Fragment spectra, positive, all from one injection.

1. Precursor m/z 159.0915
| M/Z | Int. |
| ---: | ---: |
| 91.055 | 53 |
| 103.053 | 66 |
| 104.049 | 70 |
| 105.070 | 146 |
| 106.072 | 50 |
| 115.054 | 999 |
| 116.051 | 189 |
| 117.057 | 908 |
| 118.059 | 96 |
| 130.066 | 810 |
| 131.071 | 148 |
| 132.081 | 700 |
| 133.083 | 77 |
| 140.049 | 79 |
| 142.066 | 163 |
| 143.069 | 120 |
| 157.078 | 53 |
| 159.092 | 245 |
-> Ion C10H11N2+, likely [M+H]+ of C10H10N2; structure open. Likely class: Indoles and derivatives. Estimated probability 0.94. Eluted at 0.9 min.
Peak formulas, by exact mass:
- m/z 91.055 C7H7+ (loss of C3H4N2)
- m/z 104.049 C7H6N+ (loss of C3H5N)
- m/z 105.070 C8H9+ (loss of C2H2N2)
- m/z 115.054 C9H7+ (loss of CH4N2)
- m/z 130.066 C9H8N+ (loss of CH3N)
- m/z 132.081 C9H10N+ (loss of HCN)
- m/z 142.066 C10H8N+ (loss of NH3)
- m/z 159.092 C10H11N2+ (precursor)
Structure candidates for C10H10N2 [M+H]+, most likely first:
- 1,2,3,4-tetrahydropyrrolo[2,3-b]indole, c1ccc2c3c([nH]c2c1)NCC3 39%
- 3-(aziridin-2-yl)-1H-indole, c1ccc2c(C3CN3)c[nH]c2c1 10%
- 2-(1H-indol-3-yl)ethanimine, N=CCc1c[nH]c2ccccc12 6%
- something else 45%

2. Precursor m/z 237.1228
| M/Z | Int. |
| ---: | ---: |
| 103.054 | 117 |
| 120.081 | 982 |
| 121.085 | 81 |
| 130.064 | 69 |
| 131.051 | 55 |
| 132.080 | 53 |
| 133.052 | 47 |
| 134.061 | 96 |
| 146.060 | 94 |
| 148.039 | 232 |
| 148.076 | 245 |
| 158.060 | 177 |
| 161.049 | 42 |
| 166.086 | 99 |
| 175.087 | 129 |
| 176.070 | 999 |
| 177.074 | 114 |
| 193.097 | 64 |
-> Composition C12H17N2O3+; not identified further. Estimated probability 0.91. Eluted at 1.0 min.
Peak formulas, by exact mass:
- m/z 103.054 C8H7+
- m/z 120.081 C8H10N+
- m/z 130.064 C9H8N+
- m/z 132.080 C9H10N+
- m/z 134.061 C8H8NO+
- m/z 146.060 C9H8NO+ (loss of C3H9NO2)
- m/z 148.039 C8H6NO2+ (loss of C4H11NO)
- m/z 148.076 C9H10NO+ (loss of C3H7NO2)
- m/z 158.060 C10H8NO+ (loss of C2H9NO2)
- m/z 166.086 C9H12NO2+ (loss of C3H5NO)
- m/z 175.087 C10H11N2O+ (loss of C2H6O2)
- m/z 176.070 C10H10NO2+ (loss of C2H7NO)
- m/z 193.097 C10H13N2O2+ (loss of C2H4O)

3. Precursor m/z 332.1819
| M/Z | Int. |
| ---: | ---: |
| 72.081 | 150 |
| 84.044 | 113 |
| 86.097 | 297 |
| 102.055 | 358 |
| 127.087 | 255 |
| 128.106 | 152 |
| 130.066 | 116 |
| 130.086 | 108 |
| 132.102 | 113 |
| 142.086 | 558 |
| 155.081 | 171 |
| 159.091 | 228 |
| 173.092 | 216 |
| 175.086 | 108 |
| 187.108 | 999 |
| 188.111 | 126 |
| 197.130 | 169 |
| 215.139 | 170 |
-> Ion C14H26N3O6+, likely [M+H]+ of C14H25N3O6; structure open. Estimated probability 0.96. Eluted at 1.0 min.
Peak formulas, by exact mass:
- m/z 72.081 C4H10N+
- m/z 84.044 C4H6NO+
- m/z 86.097 C5H12N+
- m/z 102.055 C4H8NO2+
- m/z 127.087 C6H11N2O+
- m/z 130.066 C9H8N+
- m/z 130.086 C6H12NO2+
- m/z 132.102 C6H14NO2+
- m/z 142.086 C7H12NO2+
- m/z 155.081 C7H11N2O2+
- m/z 159.091 C10H11N2+
- m/z 173.092 C7H13N2O3+
- m/z 175.086 C10H11N2O+
- m/z 187.108 C8H15N2O3+
- m/z 197.130 C10H17N2O2+
- m/z 215.139 C10H19N2O3+
Structure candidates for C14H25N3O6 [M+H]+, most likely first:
- Glu-Ala-Ile, CCC(C)C(NC(=O)C(C)NC(=O)C(N)CCC(=O)O)C(=O)O 8%
- Glu-Ala-Leu, CC(C)CC(NC(=O)C(C)NC(=O)C(N)CCC(=O)O)C(=O)O 3%
- something else 89%

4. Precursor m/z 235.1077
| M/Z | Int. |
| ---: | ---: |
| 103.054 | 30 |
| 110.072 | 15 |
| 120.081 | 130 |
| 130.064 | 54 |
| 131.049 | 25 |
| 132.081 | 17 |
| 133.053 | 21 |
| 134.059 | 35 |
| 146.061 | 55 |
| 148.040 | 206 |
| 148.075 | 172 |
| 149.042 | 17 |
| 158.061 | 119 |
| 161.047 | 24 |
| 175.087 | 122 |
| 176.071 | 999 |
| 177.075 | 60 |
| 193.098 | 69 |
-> Ion C12H15N2O3+, likely [M+H]+ of C12H14N2O3; structure open. Estimated probability 0.96. Eluted at 1.0 min.
Peak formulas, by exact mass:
- m/z 120.081 C8H10N+
- m/z 146.061 C9H8NO+ (loss of C3H7NO2)
- m/z 148.040 C8H6NO2+ (loss of C4H9NO)
- m/z 148.075 C9H10NO+ (loss of C3H5NO2)
- m/z 175.087 C10H11N2O+ (loss of C2H4O2)
- m/z 176.071 C10H10NO2+ (loss of C2H5NO)
- m/z 193.098 C10H13N2O2+ (loss of C2H2O)

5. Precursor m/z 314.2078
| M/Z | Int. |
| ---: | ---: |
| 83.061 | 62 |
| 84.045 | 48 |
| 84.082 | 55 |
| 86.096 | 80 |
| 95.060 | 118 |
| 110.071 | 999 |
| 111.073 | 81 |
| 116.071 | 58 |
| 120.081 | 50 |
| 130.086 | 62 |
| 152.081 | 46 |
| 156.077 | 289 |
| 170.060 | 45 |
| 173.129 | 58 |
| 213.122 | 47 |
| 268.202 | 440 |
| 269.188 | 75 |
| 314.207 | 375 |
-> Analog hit: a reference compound | CCCCCCCCC(=O)NC(Cc1c[nH]cn1)C(=O)O | [M+H]+ | delta +18.0106 | +H2O. Ion formula C15H28N3O4+. Treat the relationship as a lead only. Eluted at 1.1 min.
Peak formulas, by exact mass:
- m/z 83.061 C4H7N2+
- m/z 84.045 C4H6NO+
- m/z 86.096 C5H12N+
- m/z 95.060 C5H7N2+
- m/z 110.071 C5H8N3+
- m/z 116.071 C5H10NO2+
- m/z 120.081 C8H10N+
- m/z 156.077 C6H10N3O2+
- m/z 268.202 C14H26N3O2+ (loss of CH2O2)
- m/z 269.188 C14H25N2O3+ (loss of CH3NO)
- m/z 314.207 C15H28N3O4+ (precursor)

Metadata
Source: Homo sapiens
Acquired on: maXis
Material: feces (swab extract)
Extract: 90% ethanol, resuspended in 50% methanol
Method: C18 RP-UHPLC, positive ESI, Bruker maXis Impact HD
Data set: feeding study
